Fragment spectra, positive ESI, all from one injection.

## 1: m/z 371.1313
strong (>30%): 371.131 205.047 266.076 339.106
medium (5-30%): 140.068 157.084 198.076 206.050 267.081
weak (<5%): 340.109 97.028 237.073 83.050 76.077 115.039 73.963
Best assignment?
Unknown. tR 38 s.

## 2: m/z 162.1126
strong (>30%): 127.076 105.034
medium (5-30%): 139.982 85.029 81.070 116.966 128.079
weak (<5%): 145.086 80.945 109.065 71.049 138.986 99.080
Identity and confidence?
Ion C7H16NO3+, likely [M+NH4]+ of C7H12O3; structure open. Confidence 0.95. tR 37 s.
Fragment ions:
  m/z 81.070 C6H9+ (CH7NO3 lost)
  m/z 85.029 C4H5O2+ (C3H11NO lost)
  m/z 127.076 C7H11O2+ (H2O + NH3 lost)
  m/z 145.086 C7H13O3+ (NH3 lost)

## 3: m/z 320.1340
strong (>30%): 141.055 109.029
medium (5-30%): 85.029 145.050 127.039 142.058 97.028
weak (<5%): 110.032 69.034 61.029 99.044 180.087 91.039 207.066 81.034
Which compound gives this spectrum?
Ion C13H22NO8+, likely [M+NH4]+ of C13H18O8; structure open. Class: Organooxygen compounds. Confidence 1.00. tR 28 s.
Chance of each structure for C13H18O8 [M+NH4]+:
  Methoxybenzenediol + O-Hex, COc1cc(O)ccc1OC1OC(CO)C(O)C(O)C1O: 0.26
  COc1cc(O)cc(OC2OC(CO)C(O)C(O)C2O)c1: 0.13
  Tachioside, COc1cc(OC2OC(CO)C(O)C(O)C2O)ccc1O: 0.12
  COc1ccc(O)c(OC2OC(CO)C(O)C(O)C2O)c1: 0.07
  COc1c(O)cccc1OC1OC(CO)C(O)C(O)C1O: 0.06
  other: 0.36
Fragment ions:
  m/z 85.029 C4H5O2+
  m/z 97.028 C5H5O2+
  m/z 109.029 C6H5O2+
  m/z 127.039 C6H7O3+
  m/z 141.055 C7H9O3+
  m/z 145.050 C6H9O4+

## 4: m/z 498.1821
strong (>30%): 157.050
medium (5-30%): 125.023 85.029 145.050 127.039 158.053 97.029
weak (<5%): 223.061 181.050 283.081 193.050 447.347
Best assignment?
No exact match. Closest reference: Orcinol gentiobioside, Cc1cc(O)cc(OC2OC(COC3OC(CO)C(O)C(O)C3O)C(O)C(O)C2O)c1 ([M+NH4]+ 466.1919), shifted by +31.9898 (+O2). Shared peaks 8, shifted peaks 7. That gives C19H28O14 ([M+NH4]+). Treat the relationship as a lead only. tR 26 s.
Fragment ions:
  m/z 85.029 C4H5O2+
  m/z 97.029 C5H5O2+
  m/z 127.039 C6H7O3+
  m/z 145.050 C6H9O4+
  m/z 157.050 C7H9O4+
  m/z 181.050 C9H9O4+
  m/z 223.061 C11H11O5+

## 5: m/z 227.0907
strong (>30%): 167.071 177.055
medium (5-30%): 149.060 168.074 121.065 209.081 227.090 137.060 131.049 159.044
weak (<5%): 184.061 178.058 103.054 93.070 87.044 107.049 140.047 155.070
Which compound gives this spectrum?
Ion C11H15O5+, likely [M+H]+ of C11H14O5; structure open. Confidence 0.98. tR 26 s.
Fragment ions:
  m/z 121.065 C8H9O+
  m/z 131.049 C9H7O+ (C2H8O4 lost)
  m/z 137.060 C8H9O2+ (C3H6O3 lost)
  m/z 149.060 C9H9O2+ (C2H6O3 lost)
  m/z 159.044 C10H7O2+ (CH8O3 lost)
  m/z 167.071 C9H11O3+ (C2H4O2 lost)
  m/z 177.055 C10H9O3+ (CH6O2 lost)
  m/z 209.081 C11H13O4+ (H2O lost)
  m/z 227.090 C11H15O5+ (precursor)

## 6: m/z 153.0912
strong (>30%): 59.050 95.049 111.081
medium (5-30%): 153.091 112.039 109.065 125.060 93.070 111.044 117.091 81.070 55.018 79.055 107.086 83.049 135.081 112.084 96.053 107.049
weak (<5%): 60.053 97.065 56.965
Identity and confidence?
The ion is C9H13O2+. Confidence 0.98. tR 37 s.
Fragment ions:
  m/z 55.018 C3H3O+ (C6H10O lost)
  m/z 59.050 C3H7O+ (C6H6O lost)
  m/z 79.055 C6H7+ (C3H6O2 lost)
  m/z 81.070 C6H9+ (C3H4O2 lost)
  m/z 83.049 C5H7O+ (C4H6O lost)
  m/z 93.070 C7H9+ (C2H4O2 lost)
  m/z 95.049 C6H7O+ (C3H6O lost)
  m/z 97.065 C6H9O+ (C3H4O lost)
  m/z 107.049 C7H7O+ (C2H6O lost)
  m/z 107.086 C8H11+ (CH2O2 lost)
  m/z 109.065 C7H9O+ (C2H4O lost)
  m/z 111.044 C6H7O2+ (C3H6 lost)
  m/z 111.081 C7H11O+ (C2H2O lost)
  m/z 125.060 C7H9O2+ (C2H4 lost)
  m/z 135.081 C9H11O+ (H2O lost)
  m/z 153.091 C9H13O2+ (precursor)

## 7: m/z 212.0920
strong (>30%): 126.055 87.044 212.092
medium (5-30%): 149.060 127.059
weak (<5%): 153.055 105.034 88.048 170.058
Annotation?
The ion is C10H14NO4+. Class: Pyridines and derivatives. Confidence 0.99. tR 26 s.
Chance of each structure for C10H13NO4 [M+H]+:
  4-(3-hydroxy-2-methyl-4-oxo-1-pyridinyl)butanoic acid, Cc1c(O)c(=O)ccn1CCCC(=O)O: 0.27
  other: 0.73
Fragment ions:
  m/z 87.044 C4H7O2+
  m/z 126.055 C6H8NO2+ (C4H6O2 lost)
  m/z 149.060 C9H9O2+ (CH5NO2 lost)
  m/z 153.055 C8H9O3+ (C2H5NO lost)
  m/z 212.092 C10H14NO4+ (precursor)

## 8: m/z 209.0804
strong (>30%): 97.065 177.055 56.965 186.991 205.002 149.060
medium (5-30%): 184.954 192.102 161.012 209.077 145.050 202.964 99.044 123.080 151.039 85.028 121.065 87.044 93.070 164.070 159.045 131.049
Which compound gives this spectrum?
The ion is C11H13O4+. May be an in-source fragment. Confidence 0.94. tR 24 s.
Fragment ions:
  m/z 85.028 C4H5O2+
  m/z 87.044 C4H7O2+
  m/z 93.070 C7H9+
  m/z 97.065 C6H9O+
  m/z 99.044 C5H7O2+
  m/z 121.065 C8H9O+ (C3H4O3 lost)
  m/z 131.049 C9H7O+ (C2H6O3 lost)
  m/z 145.050 C6H9O4+ (C5H4 lost)
  m/z 149.060 C9H9O2+ (C2H4O2 lost)
  m/z 151.039 C8H7O3+ (C3H6O lost)
  m/z 159.045 C10H7O2+ (CH6O2 lost)
  m/z 177.055 C10H9O3+ (CH4O lost)

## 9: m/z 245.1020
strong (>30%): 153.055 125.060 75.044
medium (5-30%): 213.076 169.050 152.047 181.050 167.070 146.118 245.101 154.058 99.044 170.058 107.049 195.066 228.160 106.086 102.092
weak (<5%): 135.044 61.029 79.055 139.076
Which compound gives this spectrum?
Ion C11H17O6+, likely [M+H]+ of C11H16O6; structure open. Confidence 0.96. tR 27 s.
Fragment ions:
  m/z 61.029 C2H5O2+
  m/z 75.044 C3H7O2+
  m/z 99.044 C5H7O2+
  m/z 107.049 C7H7O+
  m/z 125.060 C7H9O2+
  m/z 135.044 C8H7O2+
  m/z 153.055 C8H9O3+ (C3H8O3 lost)
  m/z 167.070 C9H11O3+ (C2H6O3 lost)
  m/z 169.050 C8H9O4+ (C3H8O2 lost)
  m/z 181.050 C9H9O4+ (C2H8O2 lost)
  m/z 195.066 C10H11O4+ (CH6O2 lost)
  m/z 213.076 C10H13O5+ (CH4O lost)
  m/z 245.101 C11H17O6+ (precursor)

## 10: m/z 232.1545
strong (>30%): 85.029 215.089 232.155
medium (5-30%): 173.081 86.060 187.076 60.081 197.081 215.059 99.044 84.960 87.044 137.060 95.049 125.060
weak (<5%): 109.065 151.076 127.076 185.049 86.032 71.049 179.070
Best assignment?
acylcarnitine; CAR 4:0; C11H21NO4; [M+H]+. The spectrum gives chain length, not branching or attachment site. tR 40 s.
Fragment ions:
  m/z 60.081 C3H10N+
  m/z 71.049 C4H7O+
  m/z 85.029 C4H5O2+
  m/z 86.060 C4H8NO+
  m/z 87.044 C4H7O2+
  m/z 95.049 C6H7O+
  m/z 99.044 C5H7O2+
  m/z 109.065 C7H9O+
  m/z 125.060 C7H9O2+
  m/z 127.076 C7H11O2+
  m/z 137.060 C8H9O2+ (C3H13NO2 lost)
  m/z 151.076 C9H11O2+ (C2H11NO2 lost)
  m/z 173.081 C8H13O4+ (C3H9N lost)
  m/z 232.155 C11H22NO4+ (precursor)

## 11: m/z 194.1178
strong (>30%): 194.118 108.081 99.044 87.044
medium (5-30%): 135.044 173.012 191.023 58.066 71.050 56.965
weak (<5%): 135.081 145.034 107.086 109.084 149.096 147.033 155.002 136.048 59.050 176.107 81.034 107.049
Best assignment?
The ion is C11H16NO2+. Confidence 0.99. tR 27 s.
Fragment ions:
  m/z 58.066 C3H8N+
  m/z 59.050 C3H7O+
  m/z 71.050 C4H7O+
  m/z 81.034 C5H5O+
  m/z 87.044 C4H7O2+
  m/z 99.044 C5H7O2+ (C6H9N lost)
  m/z 107.049 C7H7O+ (C4H9NO lost)
  m/z 107.086 C8H11+ (C3H5NO2 lost)
  m/z 108.081 C7H10N+ (C4H6O2 lost)
  m/z 135.044 C8H7O2+ (C3H9N lost)
  m/z 135.081 C9H11O+ (C2H5NO lost)
  m/z 149.096 C10H13O+ (CH3NO lost)
  m/z 176.107 C11H14NO+ (H2O lost)
  m/z 194.118 C11H16NO2+ (precursor)

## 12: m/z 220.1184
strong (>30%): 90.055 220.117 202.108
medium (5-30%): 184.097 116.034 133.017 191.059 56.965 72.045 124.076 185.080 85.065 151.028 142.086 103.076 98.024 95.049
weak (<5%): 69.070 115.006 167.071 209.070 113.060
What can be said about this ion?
The ion is C9H18NO5+. Confidence 1.00. tR 34 s.
Fragment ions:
  m/z 69.070 C5H9+
  m/z 72.045 C3H6NO+
  m/z 85.065 C5H9O+
  m/z 90.055 C3H8NO2+
  m/z 95.049 C6H7O+
  m/z 98.024 C4H4NO2+
  m/z 103.076 C5H11O2+
  m/z 116.034 C4H6NO3+
  m/z 124.076 C7H10NO+ (C2H8O4 lost)
  m/z 142.086 C7H12NO2+ (C2H6O3 lost)
  m/z 167.071 C9H11O3+ (2 H2O + NH3 lost)
  m/z 184.097 C9H14NO3+ (2 H2O lost)
  m/z 185.080 C9H13O4+ (H2O + NH3 lost)
  m/z 202.108 C9H16NO4+ (H2O lost)
  m/z 220.117 C9H18NO5+ (precursor)

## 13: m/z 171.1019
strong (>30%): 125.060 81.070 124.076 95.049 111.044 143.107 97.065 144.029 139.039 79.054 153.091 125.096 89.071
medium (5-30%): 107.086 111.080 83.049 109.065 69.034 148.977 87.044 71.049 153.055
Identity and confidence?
Ion C9H15O3+, likely [M+H]+ of C9H14O3; structure open. Confidence 0.91. tR 31 s.
Fragment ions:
  m/z 69.034 C4H5O+
  m/z 71.049 C4H7O+
  m/z 79.054 C6H7+ (C3H8O3 lost)
  m/z 81.070 C6H9+ (C3H6O3 lost)
  m/z 83.049 C5H7O+ (C4H8O2 lost)
  m/z 87.044 C4H7O2+ (C5H8O lost)
  m/z 95.049 C6H7O+ (C3H8O2 lost)
  m/z 97.065 C6H9O+ (C3H6O2 lost)
  m/z 107.086 C8H11+ (CH2O2 + H2O lost)
  m/z 109.065 C7H9O+ (C2H6O2 lost)
  m/z 111.044 C6H7O2+ (C3H8O lost)
  m/z 111.080 C7H11O+ (C2H4O2 lost)
  m/z 125.060 C7H9O2+ (C2H6O lost)
  m/z 125.096 C8H13O+ (CH2O2 lost)
  m/z 143.107 C8H15O2+ (CO lost)
  m/z 153.091 C9H13O2+ (H2O lost)

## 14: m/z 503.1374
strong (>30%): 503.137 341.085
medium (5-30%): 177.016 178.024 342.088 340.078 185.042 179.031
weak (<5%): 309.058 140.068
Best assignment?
Ion C19H28NaO14+, likely [M+Na]+ of C19H28O14; structure open. Class: Organooxygen compounds. Confidence 0.99. tR 26 s.
Chance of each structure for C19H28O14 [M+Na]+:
  COc1cc(O)cc(OC2OC(CO)C(O)C(O)C2O)c1OC1OC(CO)C(O)C(O)C1O (in silico): 0.11
  COc1c(OC2OC(CO)C(O)C(O)C2O)ccc(OC2OC(CO)C(O)C(O)C2O)c1O (in silico): 0.04
  COc1cc(OC2OC(CO)C(O)C(O)C2O)cc(O)c1OC1OC(CO)C(O)C(O)C1O (in silico): 0.04
  other: 0.81
Fragment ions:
  m/z 177.016 C7H6NaO4+
  m/z 179.031 C7H8NaO4+
  m/z 185.042 C6H10NaO5+
  m/z 309.058 C12H14NaO8+
  m/z 341.085 C13H18NaO9+
  m/z 503.137 C19H28NaO14+ (precursor)

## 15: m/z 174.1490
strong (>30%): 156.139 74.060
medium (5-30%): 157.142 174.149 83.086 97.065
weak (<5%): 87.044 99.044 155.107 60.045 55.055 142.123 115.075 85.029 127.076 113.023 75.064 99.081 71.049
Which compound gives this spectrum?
Ion C9H20NO2+, likely [M+H]+ of C9H19NO2; structure open. Confidence 0.92. tR 38 s.
Fragment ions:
  m/z 74.060 C3H8NO+
  m/z 83.086 C6H11+ (C3H9NO2 lost)
  m/z 97.065 C6H9O+ (C3H11NO lost)
  m/z 156.139 C9H18NO+ (H2O lost)
  m/z 174.149 C9H20NO2+ (precursor)

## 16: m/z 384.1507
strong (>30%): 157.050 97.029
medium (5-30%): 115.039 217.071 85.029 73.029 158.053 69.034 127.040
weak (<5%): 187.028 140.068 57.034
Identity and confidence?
Ion C14H26NO11+, likely [M+NH4]+ of C14H22O11; structure open. Class: Organooxygen compounds. Confidence 0.99. tR 41 s.
Fragment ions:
  m/z 69.034 C4H5O+
  m/z 73.029 C3H5O2+
  m/z 85.029 C4H5O2+
  m/z 97.029 C5H5O2+
  m/z 115.039 C5H7O3+
  m/z 127.040 C6H7O3+
  m/z 157.050 C7H9O4+
  m/z 217.071 C9H13O6+

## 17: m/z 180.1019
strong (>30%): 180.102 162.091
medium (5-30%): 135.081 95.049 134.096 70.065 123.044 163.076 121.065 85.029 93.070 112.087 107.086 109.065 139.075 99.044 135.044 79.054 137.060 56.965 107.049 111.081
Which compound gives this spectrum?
The ion is C10H14NO2+. Confidence 0.99. tR 32 s.
Fragment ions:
  m/z 70.065 C4H8N+
  m/z 79.054 C6H7+
  m/z 85.029 C4H5O2+ (C6H9N lost)
  m/z 93.070 C7H9+ (C3H5NO2 lost)
  m/z 95.049 C6H7O+ (C4H7NO lost)
  m/z 99.044 C5H7O2+ (C5H7N lost)
  m/z 107.049 C7H7O+ (C3H7NO lost)
  m/z 107.086 C8H11+ (C2H3NO2 lost)
  m/z 109.065 C7H9O+ (C3H5NO lost)
  m/z 111.081 C7H11O+ (C3H3NO lost)
  m/z 121.065 C8H9O+ (C2H5NO lost)
  m/z 123.044 C7H7O2+ (C3H7N lost)
  m/z 134.096 C9H12N+ (CH2O2 lost)
  m/z 135.044 C8H7O2+ (C2H7N lost)
  m/z 135.081 C9H11O+ (CH3NO lost)
  m/z 137.060 C8H9O2+ (C2H5N lost)
  m/z 139.075 C8H11O2+ (C2H3N lost)
  m/z 162.091 C10H12NO+ (H2O lost)
  m/z 163.076 C10H11O2+ (NH3 lost)
  m/z 180.102 C10H14NO2+ (precursor)

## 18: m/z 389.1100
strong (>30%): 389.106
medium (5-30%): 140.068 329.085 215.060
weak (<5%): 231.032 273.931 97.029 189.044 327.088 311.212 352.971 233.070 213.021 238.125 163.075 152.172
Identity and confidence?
Not annotated. tR 41 s.

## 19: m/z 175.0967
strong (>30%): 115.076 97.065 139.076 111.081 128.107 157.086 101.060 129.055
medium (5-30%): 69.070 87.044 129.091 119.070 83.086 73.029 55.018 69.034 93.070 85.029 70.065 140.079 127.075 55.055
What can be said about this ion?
Ion C8H15O4+, likely [M+H]+ of C8H14O4; structure open. Confidence 0.91. tR 29 s.
Fragment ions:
  m/z 55.018 C3H3O+
  m/z 55.055 C4H7+
  m/z 69.034 C4H5O+
  m/z 69.070 C5H9+
  m/z 73.029 C3H5O2+
  m/z 83.086 C6H11+ (C2H4O4 lost)
  m/z 85.029 C4H5O2+ (C4H10O2 lost)
  m/z 87.044 C4H7O2+ (C4H8O2 lost)
  m/z 93.070 C7H9+ (CH6O4 lost)
  m/z 97.065 C6H9O+ (C2H6O3 lost)
  m/z 101.060 C5H9O2+ (C3H6O2 lost)
  m/z 111.081 C7H11O+ (CH2O2 + H2O lost)
  m/z 115.076 C6H11O2+ (C2H4O2 lost)
  m/z 119.070 C5H11O3+ (C3H4O lost)
  m/z 127.075 C7H11O2+ (CH4O2 lost)
  m/z 129.055 C6H9O3+ (C2H6O lost)
  m/z 129.091 C7H13O2+ (CH2O2 lost)
  m/z 139.076 C8H11O2+ (2 H2O lost)
  m/z 157.086 C8H13O3+ (H2O lost)

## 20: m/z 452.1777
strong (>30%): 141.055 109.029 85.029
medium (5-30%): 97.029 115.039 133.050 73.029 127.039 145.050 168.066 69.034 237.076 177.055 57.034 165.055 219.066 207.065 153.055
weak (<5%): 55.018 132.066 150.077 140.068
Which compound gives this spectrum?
Ion C18H30NO12+, likely [M+NH4]+ of C18H26O12; structure open. Class: Organooxygen compounds. Confidence 0.97. tR 29 s.
Chance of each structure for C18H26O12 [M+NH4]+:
  COc1cc(OC2OC(COC3OCC(O)C(O)C3O)C(O)C(O)C2O)ccc1O: 0.30
  Capparoside a, COc1cc(O)ccc1OC1OC(COC2OCC(O)C(O)C2O)C(O)C(O)C1O: 0.11
  other: 0.59
Fragment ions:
  m/z 55.018 C3H3O+
  m/z 57.034 C3H5O+
  m/z 69.034 C4H5O+
  m/z 73.029 C3H5O2+
  m/z 85.029 C4H5O2+
  m/z 97.029 C5H5O2+
  m/z 109.029 C6H5O2+
  m/z 115.039 C5H7O3+
  m/z 127.039 C6H7O3+
  m/z 133.050 C5H9O4+
  m/z 141.055 C7H9O3+
  m/z 145.050 C6H9O4+
  m/z 153.055 C8H9O3+
  m/z 165.055 C9H9O3+
  m/z 168.066 C8H10NO3+
  m/z 177.055 C10H9O3+
  m/z 207.065 C11H11O4+
  m/z 219.066 C12H11O4+
  m/z 237.076 C12H13O5+

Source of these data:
Organism: Homo sapiens
Acquired on: Q Exactive
Sample metadata: method: C18 reverse phase, positive ESI, Q Exactive; material: oral cavity swab; time: day 3; extract: ethanol-water (9:1)
